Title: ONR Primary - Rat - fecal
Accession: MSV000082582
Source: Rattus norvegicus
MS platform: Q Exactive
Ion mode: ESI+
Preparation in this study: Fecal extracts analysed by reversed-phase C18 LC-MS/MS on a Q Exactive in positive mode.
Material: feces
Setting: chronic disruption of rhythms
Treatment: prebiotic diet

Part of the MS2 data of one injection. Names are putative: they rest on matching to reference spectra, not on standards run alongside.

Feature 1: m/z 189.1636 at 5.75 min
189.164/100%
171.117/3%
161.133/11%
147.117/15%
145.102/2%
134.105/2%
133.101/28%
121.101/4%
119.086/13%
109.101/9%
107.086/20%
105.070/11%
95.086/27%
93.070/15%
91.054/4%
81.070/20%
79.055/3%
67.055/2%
Composition C14H21+; not identified further.

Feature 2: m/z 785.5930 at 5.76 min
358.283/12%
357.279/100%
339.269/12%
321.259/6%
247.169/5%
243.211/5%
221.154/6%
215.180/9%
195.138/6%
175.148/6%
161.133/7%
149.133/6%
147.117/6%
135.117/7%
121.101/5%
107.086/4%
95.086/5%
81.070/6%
Composition C48H81O8+; not identified further. Likely class: Steroids and steroid derivatives.
Chance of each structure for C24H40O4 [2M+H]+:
  Deoxycholic acid, CC(CCC(=O)O)C1CCC2C3CCC4CC(O)CCC4(C)C3CC(O)C12C 0.30
  ChenoDeoxyCholic acid, CC(CCC(=O)O)C1CCC2C3C(O)CC4CC(O)CCC4(C)C3CCC12C 0.13
  Hyodeoxycholic acid, CC(CCC(=O)O)C1CCC2C3CC(O)C4CC(O)CCC4(C)C3CCC12C 0.05
  CC(CCC(=O)O)C1CCC2C3CCC4CC(O)CCC4(C)C3C(O)CC12C 0.04
  1beta,3alpha-Dihydroxy-5beta-cholan-24-oic Acid, CC(CCC(=O)O)C1CCC2C3CCC4CC(O)CC(O)C4(C)C3CCC12C 0.03
  none of these 0.45

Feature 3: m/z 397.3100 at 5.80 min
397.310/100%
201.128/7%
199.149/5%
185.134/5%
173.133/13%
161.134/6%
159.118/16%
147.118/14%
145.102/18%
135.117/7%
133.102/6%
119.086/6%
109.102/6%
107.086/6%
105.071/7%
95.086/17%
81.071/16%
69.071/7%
Composition C27H41O2+; not identified further. Likely class: Steroids and steroid derivatives.
Chance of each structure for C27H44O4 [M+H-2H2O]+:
  3beta,7alpha-Dihydroxy-5-cholestenoate, CC(CCCC(C)C1CCC2C3C(O)C=C4CC(O)CCC4(C)C3CCC12C)C(=O)O 0.10
  none of these 0.90

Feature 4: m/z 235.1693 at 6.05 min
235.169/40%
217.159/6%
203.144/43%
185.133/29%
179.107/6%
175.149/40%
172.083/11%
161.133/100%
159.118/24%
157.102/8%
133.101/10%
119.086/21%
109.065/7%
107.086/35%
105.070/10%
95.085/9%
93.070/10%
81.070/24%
Main product ions: 203.144 C14H19O+, 175.149 C13H19+, 161.133 C12H17+, 107.086 C8H11+. Composition C15H23O2+; not identified further.

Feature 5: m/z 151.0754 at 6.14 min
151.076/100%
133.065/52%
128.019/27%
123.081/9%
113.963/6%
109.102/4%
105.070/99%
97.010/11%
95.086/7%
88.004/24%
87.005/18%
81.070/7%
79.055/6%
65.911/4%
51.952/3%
Ion C9H11O2+, likely [M+H]+ of C9H10O2; structure open.
Chance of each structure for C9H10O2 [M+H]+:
  Hydrocinnamic acid, O=C(O)CCc1ccccc1 0.30
  CC(=O)c1cc(C)ccc1O 0.05
  none of these 0.65

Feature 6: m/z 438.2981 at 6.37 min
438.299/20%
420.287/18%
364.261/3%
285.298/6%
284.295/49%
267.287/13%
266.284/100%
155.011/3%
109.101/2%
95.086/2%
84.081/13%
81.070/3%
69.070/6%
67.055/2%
LPE O-16:1, C21H44NO6P, [M+H]+ (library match). Belongs to ether lysophosphatidylethanolamine.

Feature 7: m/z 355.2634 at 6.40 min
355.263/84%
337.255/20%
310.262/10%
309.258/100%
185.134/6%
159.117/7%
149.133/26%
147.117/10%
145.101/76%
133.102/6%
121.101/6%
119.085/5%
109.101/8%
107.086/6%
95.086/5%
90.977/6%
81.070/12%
Composition C24H35O2+; not identified further. Likely class: Steroids and steroid derivatives.

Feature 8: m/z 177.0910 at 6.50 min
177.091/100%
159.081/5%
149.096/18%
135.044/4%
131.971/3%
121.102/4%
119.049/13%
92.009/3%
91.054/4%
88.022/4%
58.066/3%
Assigned ions: 159.081 C11H11O+, 149.096 C10H13O+, 135.044 C8H7O2+, 121.102 C9H13+, 119.049 C8H7O+, 91.054 C7H7+. Composition C11H13O2+; not identified further.

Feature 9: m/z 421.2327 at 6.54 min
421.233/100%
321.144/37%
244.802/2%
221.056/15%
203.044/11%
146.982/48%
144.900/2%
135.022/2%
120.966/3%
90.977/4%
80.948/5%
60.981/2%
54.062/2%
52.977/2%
Ion C18H39NaO7P+, likely [M+Na]+ of C18H39O7P; structure open. Likely class: Organic phosphoric acids and derivatives.
Chance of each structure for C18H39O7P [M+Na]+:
  Tri(butoxyethyl)phosphate, CCCCOCCOP(=O)(OCCOCCCC)OCCOCCCC 0.17
  none of these 0.83

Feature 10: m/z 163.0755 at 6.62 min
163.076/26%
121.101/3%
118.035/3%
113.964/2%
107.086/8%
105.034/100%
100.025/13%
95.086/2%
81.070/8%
Composition C10H11O2+; not identified further.
Chance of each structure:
  Benzoylacetone, CC(=O)CC(=O)c1ccccc1 as [M+H]+ 0.30
  Allyl benzoate, C=CCOC(=O)c1ccccc1 as [M+H]+ 0.07
  3-hydroxypropyl benzoate, O=C(OCCCO)c1ccccc1 as [M+H-H2O]+ 0.05
  2-hydroxypropyl benzoate, CC(O)COC(=O)c1ccccc1 as [M+H-H2O]+ 0.04
  none of these 0.54

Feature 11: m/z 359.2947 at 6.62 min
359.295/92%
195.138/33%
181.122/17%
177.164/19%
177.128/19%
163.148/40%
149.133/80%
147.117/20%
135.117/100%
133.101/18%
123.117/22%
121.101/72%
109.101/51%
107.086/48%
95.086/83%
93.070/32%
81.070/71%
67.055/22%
C24H40O3, seen as [M+H-H2O]+. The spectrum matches Lithocholic acid, CC(CCC(=O)O)C1CCC2C3CCC4CC(O)CCC4(C)C3CCC12C (MSI level 2). (Lipids and lipid-like molecules / Steroids and steroid derivatives)

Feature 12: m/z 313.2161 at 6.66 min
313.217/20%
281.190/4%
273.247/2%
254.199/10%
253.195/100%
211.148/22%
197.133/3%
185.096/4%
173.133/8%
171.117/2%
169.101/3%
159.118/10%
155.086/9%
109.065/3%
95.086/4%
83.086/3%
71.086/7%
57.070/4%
Composition C21H29O2+; not identified further. Likely class: Prenol lipids.

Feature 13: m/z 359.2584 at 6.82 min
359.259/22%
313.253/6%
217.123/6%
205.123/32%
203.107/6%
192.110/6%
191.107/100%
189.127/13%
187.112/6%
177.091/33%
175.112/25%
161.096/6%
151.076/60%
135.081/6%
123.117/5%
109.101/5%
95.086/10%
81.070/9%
Composition C23H35O3+; not identified further.

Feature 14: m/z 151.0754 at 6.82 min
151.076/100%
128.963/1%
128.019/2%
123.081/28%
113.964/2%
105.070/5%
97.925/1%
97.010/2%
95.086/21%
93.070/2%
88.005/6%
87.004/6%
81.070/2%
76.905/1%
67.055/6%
Peaks explained: 123.081 C8H11O+, 105.070 C8H9+, 95.086 C7H11+, 93.070 C7H9+, 81.070 C6H9+, 67.055 C5H7+. Composition C9H11O2+; not identified further.

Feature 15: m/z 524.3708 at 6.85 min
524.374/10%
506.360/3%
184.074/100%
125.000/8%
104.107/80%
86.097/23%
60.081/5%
Peaks explained: 184.074 C5H15NO4P+, 125.000 C2H6O4P+, 104.107 C5H14NO+, 86.097 C5H12N+, 60.081 C3H10N+. Level 3: LPC 18:0 | C26H54NO7P | [M+H]+. Branching and the place of the chain on the backbone are not determined.

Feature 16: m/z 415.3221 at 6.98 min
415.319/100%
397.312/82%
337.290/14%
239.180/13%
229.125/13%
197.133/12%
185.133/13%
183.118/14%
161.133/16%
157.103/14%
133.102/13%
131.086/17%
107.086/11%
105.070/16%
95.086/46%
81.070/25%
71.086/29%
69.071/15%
Fragment formulas: 397.312 C27H41O2+, 131.086 C10H11+, 105.070 C8H9+, 95.086 C7H11+, 81.070 C6H9+, 71.086 C5H11+. Composition C27H43O3+; not identified further.

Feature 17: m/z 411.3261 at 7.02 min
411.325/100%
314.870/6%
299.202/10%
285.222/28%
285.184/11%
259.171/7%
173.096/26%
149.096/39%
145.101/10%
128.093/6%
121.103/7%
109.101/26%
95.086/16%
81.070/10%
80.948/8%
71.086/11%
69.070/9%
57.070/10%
Composition C28H43O2+; not identified further.
Chance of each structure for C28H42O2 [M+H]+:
  CC(C)C(C)C=CC(C)C1CC(=O)C2=C3CCC4CC(=O)CCC4(C)C3CCC21C 0.14
  CC(C)C(C)C=CC(C)C1CCC2=C3C(=O)C=C4CC(O)CCC4(C)C3CCC21C 0.03
  none of these 0.83

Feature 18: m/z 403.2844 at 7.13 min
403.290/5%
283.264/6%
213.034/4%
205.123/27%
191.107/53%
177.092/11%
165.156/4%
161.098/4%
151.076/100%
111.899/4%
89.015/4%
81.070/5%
Peaks explained: 283.264 C18H35O2+, 205.123 C13H17O2+, 191.107 C12H15O2+, 177.092 C11H13O2+, 151.076 C9H11O2+, 81.070 C6H9+. Composition C25H39O4+; not identified further.

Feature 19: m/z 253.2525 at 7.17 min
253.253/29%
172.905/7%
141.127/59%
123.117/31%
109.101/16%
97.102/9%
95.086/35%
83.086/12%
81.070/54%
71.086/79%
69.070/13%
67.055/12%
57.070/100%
Assigned ions: 71.086 C5H11+, 57.070 C4H9+. Composition C17H33O+; not identified further. Likely class: Fatty Acyls.

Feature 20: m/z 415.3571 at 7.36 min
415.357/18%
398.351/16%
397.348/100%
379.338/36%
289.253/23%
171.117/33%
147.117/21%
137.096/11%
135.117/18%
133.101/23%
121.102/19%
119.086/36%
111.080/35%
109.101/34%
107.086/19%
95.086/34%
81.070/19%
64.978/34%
Ion C28H47O2+, likely [M+H]+ of C28H46O2; structure open. Likely class: Steroids and steroid derivatives.
